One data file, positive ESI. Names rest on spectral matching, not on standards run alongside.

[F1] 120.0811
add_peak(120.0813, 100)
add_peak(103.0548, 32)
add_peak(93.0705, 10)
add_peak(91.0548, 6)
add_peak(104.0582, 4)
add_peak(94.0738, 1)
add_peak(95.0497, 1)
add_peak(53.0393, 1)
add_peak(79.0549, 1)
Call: Composition C8H10N+; not identified further. Possibly formed in the source. Estimated probability 1.00. It comes off at 2.3 min.
Peak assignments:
  91.0548: C7H7+
  93.0705: C7H9+
  103.0548: C8H7+
  120.0813: C8H10N+ (precursor)

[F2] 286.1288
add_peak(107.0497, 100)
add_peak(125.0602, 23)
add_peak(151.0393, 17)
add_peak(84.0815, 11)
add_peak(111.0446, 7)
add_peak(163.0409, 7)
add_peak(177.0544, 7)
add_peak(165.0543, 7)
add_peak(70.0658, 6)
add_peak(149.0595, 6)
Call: Likely formula C13H19NO6 ([M+H]+, ion C13H20NO6+). Estimated probability 0.86. It comes off at 3.0 min.
Ranked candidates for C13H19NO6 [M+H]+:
  NCc1ccccc1OC1OC(CO)C(O)C(O)C1O, p=0.25
  something else, p=0.75
Peak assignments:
  70.0658: C4H8N+
  84.0815: C5H10N+
  107.0497: C7H7O+
  111.0446: C6H7O2+
  125.0602: C7H9O2+
  149.0595: C9H9O2+
  151.0393: C8H7O3+
  177.0544: C10H9O3+

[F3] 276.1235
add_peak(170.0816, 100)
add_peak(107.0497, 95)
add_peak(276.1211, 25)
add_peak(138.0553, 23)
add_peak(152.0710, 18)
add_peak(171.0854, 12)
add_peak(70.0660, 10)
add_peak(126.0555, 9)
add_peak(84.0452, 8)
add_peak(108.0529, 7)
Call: Composition C15H18NO4+; not identified further. Estimated probability 0.91. It comes off at 2.6 min.
Peak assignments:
  70.0660: C4H8N+
  84.0452: C4H6NO+
  107.0497: C7H7O+
  126.0555: C6H8NO2+
  138.0553: C7H8NO2+
  152.0710: C8H10NO2+
  170.0816: C8H12NO3+
  276.1211: C15H18NO4+ (precursor)

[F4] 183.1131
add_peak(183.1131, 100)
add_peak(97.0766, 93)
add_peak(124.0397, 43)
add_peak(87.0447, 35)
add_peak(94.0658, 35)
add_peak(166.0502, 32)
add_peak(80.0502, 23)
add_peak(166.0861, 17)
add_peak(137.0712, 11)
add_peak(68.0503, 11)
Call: Composition C9H15N2O2+; not identified further. Estimated probability 0.97. It comes off at 2.1 min.
Peak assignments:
  68.0503: C4H6N+
  80.0502: C5H6N+
  87.0447: C4H7O2+
  94.0658: C6H8N+
  97.0766: C5H9N2+
  124.0397: C6H6NO2+
  137.0712: C7H9N2O+
  166.0861: C9H12NO2+
  183.1131: C9H15N2O2+ (precursor)

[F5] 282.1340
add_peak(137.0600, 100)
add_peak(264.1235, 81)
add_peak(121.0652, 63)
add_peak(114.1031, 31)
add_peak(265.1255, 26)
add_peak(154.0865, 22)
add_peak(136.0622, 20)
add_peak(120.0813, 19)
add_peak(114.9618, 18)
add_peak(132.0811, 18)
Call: Composition C14H20NO5+; not identified further. Estimated probability 0.99. It comes off at 2.1 min.
Ranked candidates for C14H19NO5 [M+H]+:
  O=C(O)CCCC(NCCc1ccc(O)cc1)C(=O)O, p=0.10
  something else, p=0.90
Peak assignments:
  120.0813: C8H10N+
  121.0652: C8H9O+
  132.0811: C9H10N+
  137.0600: C8H9O2+
  154.0865: C8H12NO2+
  264.1235: C14H18NO4+

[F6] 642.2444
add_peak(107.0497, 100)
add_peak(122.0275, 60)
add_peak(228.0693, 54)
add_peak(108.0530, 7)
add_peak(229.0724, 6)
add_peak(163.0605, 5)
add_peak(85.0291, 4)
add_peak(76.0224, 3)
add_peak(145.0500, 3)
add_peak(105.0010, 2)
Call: No confident match or formula. It comes off at 2.6 min.

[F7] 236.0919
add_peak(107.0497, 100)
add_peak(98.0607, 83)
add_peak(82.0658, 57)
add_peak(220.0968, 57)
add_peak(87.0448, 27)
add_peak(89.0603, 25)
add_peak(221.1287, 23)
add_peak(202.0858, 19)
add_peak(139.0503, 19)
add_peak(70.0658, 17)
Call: Likely formula C12H13NO4 ([M+H]+, ion C12H14NO4+). Estimated probability 0.82. It comes off at 2.2 min.
Peak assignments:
  70.0658: C4H8N+
  82.0658: C5H8N+
  87.0448: C4H7O2+
  89.0603: C4H9O2+
  98.0607: C5H8NO+
  107.0497: C7H7O+

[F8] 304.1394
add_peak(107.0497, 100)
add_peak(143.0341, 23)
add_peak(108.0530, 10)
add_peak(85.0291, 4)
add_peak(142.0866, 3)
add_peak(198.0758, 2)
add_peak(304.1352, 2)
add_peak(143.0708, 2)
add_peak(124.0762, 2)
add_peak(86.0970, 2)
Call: Likely formula C13H18O7 ([M+NH4]+, ion C13H22NO7+). Class: Organooxygen compounds. Estimated probability 0.96. It comes off at 2.5 min.
Ranked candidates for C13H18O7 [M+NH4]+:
  Salicin, OCc1ccccc1OC1OC(CO)C(O)C(O)C1O, p=0.25
  2-hydroxybenzyl beta-d-glucopyranoside, OCC1OC(OCc2ccccc2O)C(O)C(O)C1O, p=0.03
  OCc1ccccc1OC1C(CO)OC(O)C(O)C1O, p=0.03
  something else, p=0.69
Peak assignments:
  107.0497: C7H7O+
  143.0341: C6H7O4+

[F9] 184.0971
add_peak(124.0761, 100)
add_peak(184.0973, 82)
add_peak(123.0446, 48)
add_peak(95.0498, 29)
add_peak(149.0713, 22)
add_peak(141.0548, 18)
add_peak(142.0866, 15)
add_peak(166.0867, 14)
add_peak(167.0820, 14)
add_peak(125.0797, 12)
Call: Composition C9H14NO3+; not identified further. Estimated probability 1.00. It comes off at 2.6 min.
Peak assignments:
  95.0498: C6H7O+
  123.0446: C7H7O2+
  124.0761: C7H10NO+
  141.0548: C7H9O3+
  142.0866: C7H12NO2+
  166.0867: C9H12NO2+
  184.0973: C9H14NO3+ (precursor)

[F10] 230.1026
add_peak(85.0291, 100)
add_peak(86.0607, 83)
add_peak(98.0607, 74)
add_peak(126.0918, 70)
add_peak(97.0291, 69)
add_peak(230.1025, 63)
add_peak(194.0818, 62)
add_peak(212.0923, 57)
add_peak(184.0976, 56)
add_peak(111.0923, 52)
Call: Composition C10H16NO5+; not identified further. Estimated probability 1.00. It comes off at 2.8 min.
Ranked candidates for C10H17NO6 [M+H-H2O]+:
  Linamarin, CC(C)(C#N)OC1OC(CO)C(O)C(O)C1O, p=0.17
  something else, p=0.83
Peak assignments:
  85.0291: C4H5O2+
  86.0607: C4H8NO+
  97.0291: C5H5O2+
  98.0607: C5H8NO+
  126.0918: C7H12NO+
  184.0976: C9H14NO3+
  194.0818: C10H12NO3+
  212.0923: C10H14NO4+
  230.1025: C10H16NO5+ (precursor)

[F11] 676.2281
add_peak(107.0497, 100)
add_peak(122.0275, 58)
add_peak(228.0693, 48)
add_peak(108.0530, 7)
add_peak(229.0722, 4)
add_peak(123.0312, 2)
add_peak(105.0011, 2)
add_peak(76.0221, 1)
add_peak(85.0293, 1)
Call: No confident match or formula. It comes off at 2.7 min.

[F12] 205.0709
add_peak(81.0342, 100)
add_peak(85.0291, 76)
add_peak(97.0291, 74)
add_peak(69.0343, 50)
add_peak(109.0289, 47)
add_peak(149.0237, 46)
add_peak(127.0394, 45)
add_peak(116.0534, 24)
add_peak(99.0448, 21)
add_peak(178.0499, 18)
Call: Composition C8H13O6+; not identified further. Estimated probability 0.99. It comes off at 2.3 min.
Peak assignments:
  69.0343: C4H5O+
  81.0342: C5H5O+
  85.0291: C4H5O2+
  97.0291: C5H5O2+
  99.0448: C5H7O2+
  109.0289: C6H5O2+
  127.0394: C6H7O3+

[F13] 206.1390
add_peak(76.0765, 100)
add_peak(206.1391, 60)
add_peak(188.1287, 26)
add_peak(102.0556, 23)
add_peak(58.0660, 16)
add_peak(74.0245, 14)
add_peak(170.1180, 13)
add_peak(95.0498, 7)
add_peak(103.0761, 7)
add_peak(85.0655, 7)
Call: Putatively Dexpanthenol (C9H19NO4, [M+H]+): CC(C)(CO)C(O)C(=O)NCCCO. It comes off at 2.7 min.
Peak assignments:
  58.0660: C3H8N+
  74.0245: C2H4NO2+
  76.0765: C3H10NO+
  85.0655: C5H9O+
  95.0498: C6H7O+
  102.0556: C4H8NO2+ (piece *C(=O)NCCCO)
  103.0761: C5H11O2+ (piece *C(O)C(C)(C)CO)
  170.1180: C9H16NO2+
  188.1287: C9H18NO3+
  206.1391: C9H20NO4+ (precursor)

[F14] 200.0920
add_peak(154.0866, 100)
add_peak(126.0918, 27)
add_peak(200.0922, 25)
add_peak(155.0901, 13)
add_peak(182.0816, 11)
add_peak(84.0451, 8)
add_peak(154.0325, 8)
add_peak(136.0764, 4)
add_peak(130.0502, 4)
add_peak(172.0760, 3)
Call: Tentative composition C9H14NO4+. Estimated probability 0.89. It comes off at 2.9 min.
Peak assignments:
  84.0451: C4H6NO+
  126.0918: C7H12NO+
  136.0764: C8H10NO+
  154.0866: C8H12NO2+
  182.0816: C9H12NO3+
  200.0922: C9H14NO4+ (precursor)

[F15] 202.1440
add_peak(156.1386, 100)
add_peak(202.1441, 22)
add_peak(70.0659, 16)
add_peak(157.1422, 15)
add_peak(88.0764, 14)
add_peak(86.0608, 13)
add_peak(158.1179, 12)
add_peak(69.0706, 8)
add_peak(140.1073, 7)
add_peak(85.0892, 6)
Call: Likely formula C10H19NO3 ([M+H]+, ion C10H20NO3+). Class: Carboxylic acids and derivatives. Estimated probability 0.94. It comes off at 2.1 min.
Ranked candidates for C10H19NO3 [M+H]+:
  CC(=O)C(C)NC(CC(C)C)C(=O)O (in silico), p=0.08
  CCC(C)C(NC(C)C(C)=O)C(=O)O (in silico), p=0.07
  something else, p=0.85
Peak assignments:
  69.0706: C5H9+
  70.0659: C4H8N+
  86.0608: C4H8NO+
  88.0764: C4H10NO+
  140.1073: C8H14NO+
  156.1386: C9H18NO+
  158.1179: C8H16NO2+
  202.1441: C10H20NO3+ (precursor)

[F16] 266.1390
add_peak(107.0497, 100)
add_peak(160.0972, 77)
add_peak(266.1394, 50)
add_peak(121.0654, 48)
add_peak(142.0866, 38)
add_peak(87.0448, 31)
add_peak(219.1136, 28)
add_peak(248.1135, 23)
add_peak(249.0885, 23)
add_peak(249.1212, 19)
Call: Composition C14H20NO4+; not identified further. Estimated probability 0.99. It comes off at 2.9 min.
Peak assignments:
  87.0448: C4H7O2+
  107.0497: C7H7O+
  121.0654: C8H9O+
  142.0866: C7H12NO2+
  160.0972: C7H14NO3+
  266.1394: C14H20NO4+ (precursor)

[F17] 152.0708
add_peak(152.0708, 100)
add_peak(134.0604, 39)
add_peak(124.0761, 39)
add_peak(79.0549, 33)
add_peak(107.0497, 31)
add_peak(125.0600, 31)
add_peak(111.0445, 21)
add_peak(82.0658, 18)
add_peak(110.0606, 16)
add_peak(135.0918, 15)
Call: Composition C8H10NO2+; not identified further. Possibly formed in the source. Estimated probability 0.98. It comes off at 2.5 min.
Peak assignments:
  79.0549: C6H7+
  82.0658: C5H8N+
  107.0497: C7H7O+
  110.0606: C6H8NO+
  111.0445: C6H7O2+
  124.0761: C7H10NO+
  125.0600: C7H9O2+
  134.0604: C8H8NO+
  152.0708: C8H10NO2+ (precursor)

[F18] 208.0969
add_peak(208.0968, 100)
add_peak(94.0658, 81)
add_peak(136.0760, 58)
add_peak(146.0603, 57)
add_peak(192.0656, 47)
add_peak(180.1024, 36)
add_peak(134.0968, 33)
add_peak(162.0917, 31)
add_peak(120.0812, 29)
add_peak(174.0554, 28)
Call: Likely formula C11H13NO3 ([M+H]+, ion C11H14NO3+). Estimated probability 0.78. It comes off at 2.3 min.
Peak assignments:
  94.0658: C6H8N+
  120.0812: C8H10N+
  134.0968: C9H12N+
  136.0760: C8H10NO+
  146.0603: C9H8NO+
  162.0917: C10H12NO+
  174.0554: C10H8NO2+
  180.1024: C10H14NO2+
  192.0656: C10H10NO3+
  208.0968: C11H14NO3+ (precursor)

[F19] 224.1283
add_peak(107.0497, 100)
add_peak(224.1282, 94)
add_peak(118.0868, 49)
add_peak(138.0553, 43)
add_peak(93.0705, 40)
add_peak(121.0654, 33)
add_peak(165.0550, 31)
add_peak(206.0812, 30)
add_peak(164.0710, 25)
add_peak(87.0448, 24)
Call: Composition C12H18NO3+; not identified further. Estimated probability 1.00. It comes off at 2.1 min.
Peak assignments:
  87.0448: C4H7O2+
  93.0705: C7H9+
  107.0497: C7H7O+
  118.0868: C5H12NO2+
  121.0654: C8H9O+
  138.0553: C7H8NO2+
  164.0710: C9H10NO2+
  165.0550: C9H9O3+
  224.1282: C12H18NO3+ (precursor)

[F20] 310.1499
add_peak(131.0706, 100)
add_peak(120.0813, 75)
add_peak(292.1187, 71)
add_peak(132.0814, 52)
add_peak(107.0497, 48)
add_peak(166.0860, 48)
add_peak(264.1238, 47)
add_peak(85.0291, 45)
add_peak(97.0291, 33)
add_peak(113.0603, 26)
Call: Composition C12H24NO8+; not identified further. Estimated probability 1.00. It comes off at 2.6 min.
Peak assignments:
  85.0291: C4H5O2+
  97.0291: C5H5O2+
  107.0497: C7H7O+
  113.0603: C6H9O2+
  131.0706: C6H11O3+
  166.0860: C9H12NO2+

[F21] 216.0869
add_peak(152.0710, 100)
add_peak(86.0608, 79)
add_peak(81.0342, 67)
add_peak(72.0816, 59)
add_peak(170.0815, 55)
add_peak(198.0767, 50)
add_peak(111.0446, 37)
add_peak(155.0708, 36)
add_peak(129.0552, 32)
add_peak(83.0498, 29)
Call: Composition C9H14NO5+; not identified further. Estimated probability 0.99. It comes off at 2.9 min.
Peak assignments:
  72.0816: C4H10N+
  81.0342: C5H5O+
  83.0498: C5H7O+
  86.0608: C4H8NO+
  111.0446: C6H7O2+
  129.0552: C6H9O3+
  152.0710: C8H10NO2+
  155.0708: C8H11O3+
  170.0815: C8H12NO3+
  198.0767: C9H12NO4+

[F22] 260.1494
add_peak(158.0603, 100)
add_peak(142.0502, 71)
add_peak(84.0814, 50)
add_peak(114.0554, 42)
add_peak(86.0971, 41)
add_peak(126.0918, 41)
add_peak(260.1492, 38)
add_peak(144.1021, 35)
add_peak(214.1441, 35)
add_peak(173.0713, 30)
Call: Composition C12H22NO5+; not identified further. Estimated probability 0.98. It comes off at 2.2 min.
Peak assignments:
  84.0814: C5H10N+
  86.0971: C5H12N+
  114.0554: C5H8NO2+
  126.0918: C7H12NO+
  142.0502: C6H8NO3+
  144.1021: C7H14NO2+
  158.0603: C10H8NO+
  214.1441: C11H20NO3+
  260.1492: C12H22NO5+ (precursor)

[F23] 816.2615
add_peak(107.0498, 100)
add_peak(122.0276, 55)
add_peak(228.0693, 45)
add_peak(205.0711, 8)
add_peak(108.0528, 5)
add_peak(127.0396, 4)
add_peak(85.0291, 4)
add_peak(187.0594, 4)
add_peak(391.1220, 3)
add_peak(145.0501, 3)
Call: Unassigned. It comes off at 2.7 min.

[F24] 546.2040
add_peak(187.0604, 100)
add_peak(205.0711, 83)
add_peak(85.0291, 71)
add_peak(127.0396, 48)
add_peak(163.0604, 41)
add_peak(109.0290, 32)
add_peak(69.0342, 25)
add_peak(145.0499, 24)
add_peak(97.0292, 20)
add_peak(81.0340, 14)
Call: Likely formula C20H32O16 ([M+NH4]+, ion C20H36NO16+). Estimated probability 0.93. It comes off at 2.6 min.
Peak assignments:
  69.0342: C4H5O+
  81.0340: C5H5O+
  85.0291: C4H5O2+
  97.0292: C5H5O2+
  109.0290: C6H5O2+
  127.0396: C6H7O3+
  145.0499: C6H9O4+
  163.0604: C6H11O5+
  187.0604: C8H11O5+
  205.0711: C8H13O6+

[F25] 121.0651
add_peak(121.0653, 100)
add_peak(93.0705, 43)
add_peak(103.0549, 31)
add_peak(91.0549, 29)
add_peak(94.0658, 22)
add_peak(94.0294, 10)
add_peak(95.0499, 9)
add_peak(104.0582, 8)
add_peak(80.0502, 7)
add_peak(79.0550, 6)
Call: Composition C8H9O+; not identified further. Estimated probability 1.00. It comes off at 2.2 min.
Peak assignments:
  79.0550: C6H7+
  91.0549: C7H7+
  93.0705: C7H9+
  95.0499: C6H7O+
  103.0549: C8H7+
  121.0653: C8H9O+ (precursor)

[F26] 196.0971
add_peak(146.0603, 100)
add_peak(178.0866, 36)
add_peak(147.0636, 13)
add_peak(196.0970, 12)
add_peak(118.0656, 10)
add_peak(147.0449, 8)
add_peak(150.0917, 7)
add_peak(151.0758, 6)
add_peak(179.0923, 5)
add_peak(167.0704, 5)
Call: Likely formula C10H13NO3 ([M+H]+, ion C10H14NO3+). Estimated probability 0.98. It comes off at 2.5 min.
Peak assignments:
  118.0656: C8H8N+
  146.0603: C9H8NO+
  147.0449: C9H7O2+
  150.0917: C9H12NO+
  151.0758: C9H11O2+
  167.0704: C9H11O3+
  178.0866: C10H12NO2+
  196.0970: C10H14NO3+ (precursor)

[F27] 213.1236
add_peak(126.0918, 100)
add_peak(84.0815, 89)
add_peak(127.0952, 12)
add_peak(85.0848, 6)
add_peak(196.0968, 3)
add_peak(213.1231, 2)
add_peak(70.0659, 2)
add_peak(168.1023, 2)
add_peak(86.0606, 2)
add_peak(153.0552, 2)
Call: Composition C10H17N2O3+; not identified further. Estimated probability 0.99. It comes off at 2.1 min.
Peak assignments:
  84.0815: C5H10N+
  126.0918: C7H12NO+
  213.1231: C10H17N2O3+ (precursor)

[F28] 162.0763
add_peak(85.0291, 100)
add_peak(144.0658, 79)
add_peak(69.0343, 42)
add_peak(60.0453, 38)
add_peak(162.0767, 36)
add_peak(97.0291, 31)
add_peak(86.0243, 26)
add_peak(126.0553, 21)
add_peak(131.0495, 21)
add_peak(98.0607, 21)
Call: Composition C6H12NO4+; not identified further. Estimated probability 1.00. It comes off at 2.8 min.
Peak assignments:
  60.0453: C2H6NO+
  69.0343: C4H5O+
  85.0291: C4H5O2+
  86.0243: C3H4NO2+
  97.0291: C5H5O2+
  98.0607: C5H8NO+
  126.0553: C6H8NO2+
  144.0658: C6H10NO3+
  162.0767: C6H12NO4+ (precursor)

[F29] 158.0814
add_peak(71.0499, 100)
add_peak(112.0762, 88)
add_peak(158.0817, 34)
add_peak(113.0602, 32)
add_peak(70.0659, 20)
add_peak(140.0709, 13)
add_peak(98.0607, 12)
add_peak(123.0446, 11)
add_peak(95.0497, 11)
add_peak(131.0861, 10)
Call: Likely formula C7H11NO3 ([M+H]+, ion C7H12NO3+). Estimated probability 0.78. It comes off at 3.0 min.
Peak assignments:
  70.0659: C4H8N+
  71.0499: C4H7O+
  95.0497: C6H7O+
  98.0607: C5H8NO+
  112.0762: C6H10NO+
  113.0602: C6H9O2+
  123.0446: C7H7O2+
  140.0709: C7H10NO2+
  158.0817: C7H12NO3+ (precursor)

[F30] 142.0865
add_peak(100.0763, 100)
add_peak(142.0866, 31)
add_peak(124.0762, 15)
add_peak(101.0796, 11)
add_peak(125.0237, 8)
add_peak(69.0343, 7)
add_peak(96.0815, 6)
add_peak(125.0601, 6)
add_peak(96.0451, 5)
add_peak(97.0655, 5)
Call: Composition C7H12NO2+; not identified further. Estimated probability 1.00. It comes off at 2.4 min.
Peak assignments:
  69.0343: C4H5O+
  96.0451: C5H6NO+
  96.0815: C6H10N+
  97.0655: C6H9O+
  100.0763: C5H10NO+
  124.0762: C7H10NO+
  125.0601: C7H9O2+
  142.0866: C7H12NO2+ (precursor)

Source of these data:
Organism: Cyrtopodium glutiniferum
Instrument: Q Exactive Plus
Study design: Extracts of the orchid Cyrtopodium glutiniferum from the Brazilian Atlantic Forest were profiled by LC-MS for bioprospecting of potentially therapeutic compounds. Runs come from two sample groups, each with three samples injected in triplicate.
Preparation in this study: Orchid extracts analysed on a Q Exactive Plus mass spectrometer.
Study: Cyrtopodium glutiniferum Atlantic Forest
